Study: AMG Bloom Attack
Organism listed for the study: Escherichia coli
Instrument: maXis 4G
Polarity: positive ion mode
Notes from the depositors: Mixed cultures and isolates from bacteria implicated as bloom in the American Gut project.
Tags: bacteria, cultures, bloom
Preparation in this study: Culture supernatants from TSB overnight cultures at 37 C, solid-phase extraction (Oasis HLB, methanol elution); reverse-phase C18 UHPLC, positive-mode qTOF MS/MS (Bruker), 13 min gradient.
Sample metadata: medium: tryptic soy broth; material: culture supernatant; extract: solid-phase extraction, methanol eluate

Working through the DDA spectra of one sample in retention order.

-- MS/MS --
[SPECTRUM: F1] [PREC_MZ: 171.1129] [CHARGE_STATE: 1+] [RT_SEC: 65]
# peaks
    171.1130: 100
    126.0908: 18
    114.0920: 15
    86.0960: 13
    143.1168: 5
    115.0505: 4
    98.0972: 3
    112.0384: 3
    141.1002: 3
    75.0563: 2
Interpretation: The ion is C8H15N2O2+. Possibly formed in the source.
Assigned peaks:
- 171.1130 = C8H15N2O2+ precursor
- 143.1168 = C7H15N2O+
- 141.1002 = C7H13N2O+
- 126.0908 = C7H12NO+
- 115.0505 = C4H7N2O2+
- 114.0920 = C6H12NO+
- 112.0384 = C5H6NO2+
- 98.0972 = C6H12N+
- 86.0960 = C5H12N+
- 75.0563 = C2H7N2O+

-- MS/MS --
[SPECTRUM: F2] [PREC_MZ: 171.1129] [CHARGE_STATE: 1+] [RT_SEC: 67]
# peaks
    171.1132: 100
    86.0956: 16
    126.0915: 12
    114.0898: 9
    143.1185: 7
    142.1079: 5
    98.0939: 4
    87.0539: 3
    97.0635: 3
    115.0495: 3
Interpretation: The ion is C8H15N2O2+. Possibly formed in the source.
Assigned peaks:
- 171.1132 = C8H15N2O2+ precursor
- 143.1185 = C7H15N2O+
- 126.0915 = C7H12NO+
- 115.0495 = C4H7N2O2+
- 114.0898 = C6H12NO+
- 97.0635 = C6H9O+
- 87.0539 = C3H7N2O+
- 86.0956 = C5H12N+

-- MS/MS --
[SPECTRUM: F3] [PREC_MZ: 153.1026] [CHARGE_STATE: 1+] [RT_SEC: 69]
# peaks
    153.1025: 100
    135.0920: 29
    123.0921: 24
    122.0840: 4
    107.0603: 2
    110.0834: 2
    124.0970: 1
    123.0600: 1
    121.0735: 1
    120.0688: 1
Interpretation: Likely formula C8H12N2O ([M+H]+, ion C8H13N2O+).
Candidates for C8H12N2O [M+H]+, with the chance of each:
- 2-(3,6-dimethylpyrazin-2-yl)ethanol, Cc1cnc(C)c(CCO)n1 (0.30)
- 2-(5,6-dimethylpyrazin-2-yl)ethanol, Cc1ncc(CCO)nc1C (0.07)
- Cc1cnc(CCO)c(C)n1 (in silico) (0.06)
- other (0.57)
Assigned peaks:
- 153.1025 = C8H13N2O+ precursor
- 135.0920 = C8H11N2+
- 123.0921 = C7H11N2+
- 107.0603 = C6H7N2+

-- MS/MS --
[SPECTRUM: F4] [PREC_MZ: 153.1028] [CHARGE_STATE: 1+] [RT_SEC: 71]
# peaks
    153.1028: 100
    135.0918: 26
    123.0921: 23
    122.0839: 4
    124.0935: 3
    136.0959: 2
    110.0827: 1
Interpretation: Likely formula C8H12N2O ([M+H]+, ion C8H13N2O+).
Candidates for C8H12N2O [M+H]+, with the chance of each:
- 2-(3,6-dimethylpyrazin-2-yl)ethanol, Cc1cnc(C)c(CCO)n1 (0.30)
- 2-(5,6-dimethylpyrazin-2-yl)ethanol, Cc1ncc(CCO)nc1C (0.07)
- Cc1cnc(CCO)c(C)n1 (in silico) (0.06)
- other (0.57)
Assigned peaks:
- 153.1028 = C8H13N2O+ precursor
- 135.0918 = C8H11N2+
- 123.0921 = C7H11N2+

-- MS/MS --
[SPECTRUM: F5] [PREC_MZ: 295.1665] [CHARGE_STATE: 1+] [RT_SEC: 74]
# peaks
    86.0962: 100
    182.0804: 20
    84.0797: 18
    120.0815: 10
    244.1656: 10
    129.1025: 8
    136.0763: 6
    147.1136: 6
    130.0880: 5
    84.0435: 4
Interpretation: Likely formula C15H22N2O4 ([M+H]+, ion C15H23N2O4+).
Candidates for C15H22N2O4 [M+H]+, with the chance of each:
- H-Leu-Tyr-OH, CC(C)CC(N)C(=O)NC(Cc1ccc(O)cc1)C(=O)O (0.19)
- Ile-Tyr, CCC(C)C(N)C(=O)NC(Cc1ccc(O)cc1)C(=O)O (0.04)
- other (0.77)
Assigned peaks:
- 182.0804 = C9H12NO3+
- 147.1136 = C6H15N2O2+
- 136.0763 = C8H10NO+
- 129.1025 = C6H13N2O+
- 120.0815 = C8H10N+
- 86.0962 = C5H12N+
- 84.0797 = C5H10N+
- 84.0435 = C4H6NO+

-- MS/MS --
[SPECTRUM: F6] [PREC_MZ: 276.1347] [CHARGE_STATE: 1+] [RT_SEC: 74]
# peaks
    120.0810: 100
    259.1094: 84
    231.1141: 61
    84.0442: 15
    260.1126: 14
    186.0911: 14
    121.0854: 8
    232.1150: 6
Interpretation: The ion is C14H18N3O3+. Likely class: Carboxylic acids and derivatives.
Candidates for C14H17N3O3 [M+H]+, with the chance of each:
- Cyclo(S-Phe-S-Gln), NC(=O)CCC1NC(=O)C(Cc2ccccc2)NC1=O (0.30)
- other (0.70)
Assigned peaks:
- 259.1094 = C14H15N2O3+
- 231.1141 = C13H15N2O2+
- 186.0911 = C12H12NO+
- 120.0810 = C8H10N+
- 84.0442 = C4H6NO+

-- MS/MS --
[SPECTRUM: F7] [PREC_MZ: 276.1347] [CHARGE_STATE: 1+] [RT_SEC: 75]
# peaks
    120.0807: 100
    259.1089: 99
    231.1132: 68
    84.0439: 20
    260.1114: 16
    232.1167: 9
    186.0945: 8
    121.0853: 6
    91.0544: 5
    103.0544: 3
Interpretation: The ion is C14H18N3O3+. Likely class: Carboxylic acids and derivatives.
Candidates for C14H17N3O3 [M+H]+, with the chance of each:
- Cyclo(S-Phe-S-Gln), NC(=O)CCC1NC(=O)C(Cc2ccccc2)NC1=O (0.30)
- other (0.70)
Assigned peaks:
- 259.1089 = C14H15N2O3+
- 231.1132 = C13H15N2O2+
- 120.0807 = C8H10N+
- 91.0544 = C7H7+
- 84.0439 = C4H6NO+

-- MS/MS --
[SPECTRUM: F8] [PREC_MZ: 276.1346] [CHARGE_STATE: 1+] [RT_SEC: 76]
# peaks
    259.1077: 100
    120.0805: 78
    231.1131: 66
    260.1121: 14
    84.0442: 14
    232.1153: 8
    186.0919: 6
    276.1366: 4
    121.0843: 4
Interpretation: The ion is C14H18N3O3+.
Candidates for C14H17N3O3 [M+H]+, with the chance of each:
- Cyclo(S-Phe-S-Gln), NC(=O)CCC1NC(=O)C(Cc2ccccc2)NC1=O (0.30)
- other (0.70)
Assigned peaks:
- 276.1366 = C14H18N3O3+ precursor
- 259.1077 = C14H15N2O3+
- 231.1131 = C13H15N2O2+
- 186.0919 = C12H12NO+
- 120.0805 = C8H10N+
- 84.0442 = C4H6NO+

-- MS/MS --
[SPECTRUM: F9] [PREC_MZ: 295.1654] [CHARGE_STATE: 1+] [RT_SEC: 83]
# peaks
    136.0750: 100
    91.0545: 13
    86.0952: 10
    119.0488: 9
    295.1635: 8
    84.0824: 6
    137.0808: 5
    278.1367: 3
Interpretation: Tentative: H-Tyr-Leu-OH (C15H22N2O4, [M+H]+), CC(C)CC(NC(=O)C(N)Cc1ccc(O)cc1)C(=O)O, or a close isomer. Could also be H-Tyr-Ile-OH (CCC(C)C(NC(=O)C(N)Cc1ccc(O)cc1)C(=O)O).
Assigned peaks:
- 295.1635 = C15H23N2O4+ precursor
- 278.1367 = C15H20NO4+
- 136.0750 = C8H10NO+
- 119.0488 = C8H7O+
- 91.0545 = C7H7+
- 86.0952 = C5H12N+

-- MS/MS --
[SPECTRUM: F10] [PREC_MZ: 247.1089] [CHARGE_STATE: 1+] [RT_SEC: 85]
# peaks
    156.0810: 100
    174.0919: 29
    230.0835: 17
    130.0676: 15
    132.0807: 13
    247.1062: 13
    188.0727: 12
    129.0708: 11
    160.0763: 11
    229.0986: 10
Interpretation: Likely formula C13H14N2O3 ([M+H]+, ion C13H15N2O3+).
Candidates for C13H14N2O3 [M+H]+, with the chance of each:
- O=C(O)C1Cc2c([nH]c3ccccc23)C(CO)N1 (0.43)
- 2-amino-5-(1H-indol-3-yl)-4-oxopentanoic acid, NC(CC(=O)Cc1c[nH]c2ccccc12)C(=O)O (0.04)
- other (0.53)
Assigned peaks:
- 247.1062 = C13H15N2O3+ precursor
- 229.0986 = C13H13N2O2+
- 174.0919 = C11H12NO+
- 160.0763 = C10H10NO+
- 156.0810 = C11H10N+
- 132.0807 = C9H10N+
- 129.0708 = C10H9+

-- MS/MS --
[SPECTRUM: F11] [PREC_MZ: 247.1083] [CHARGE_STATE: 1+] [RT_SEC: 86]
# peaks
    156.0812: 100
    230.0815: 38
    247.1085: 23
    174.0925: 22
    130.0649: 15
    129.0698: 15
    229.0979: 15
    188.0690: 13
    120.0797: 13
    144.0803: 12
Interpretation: The ion is C13H15N2O3+.
Assigned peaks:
- 247.1085 = C13H15N2O3+ precursor
- 230.0815 = C13H12NO3+
- 229.0979 = C13H13N2O2+
- 188.0690 = C11H10NO2+
- 174.0925 = C11H12NO+
- 156.0812 = C11H10N+
- 144.0803 = C10H10N+
- 130.0649 = C9H8N+
- 129.0698 = C10H9+
- 120.0797 = C8H10N+

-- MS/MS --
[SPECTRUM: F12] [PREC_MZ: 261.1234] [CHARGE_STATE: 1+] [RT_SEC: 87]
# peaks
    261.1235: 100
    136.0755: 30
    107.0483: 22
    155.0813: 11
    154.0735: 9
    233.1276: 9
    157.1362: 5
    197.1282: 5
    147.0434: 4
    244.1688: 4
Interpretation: C14H16N2O3, [M+H]+: cyclo(tyrosyl-prolyl) or an isomer (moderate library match). O=C1C(Cc2ccc(O)cc2)N=C(O)C2CCCN12.
Assigned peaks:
- 261.1235 = C14H17N2O3+ precursor
- 233.1276 = C13H17N2O2+
- 155.0813 = C7H11N2O2+
- 147.0434 = C9H7O2+
- 136.0755 = C8H10NO+
- 107.0483 = C7H7O+
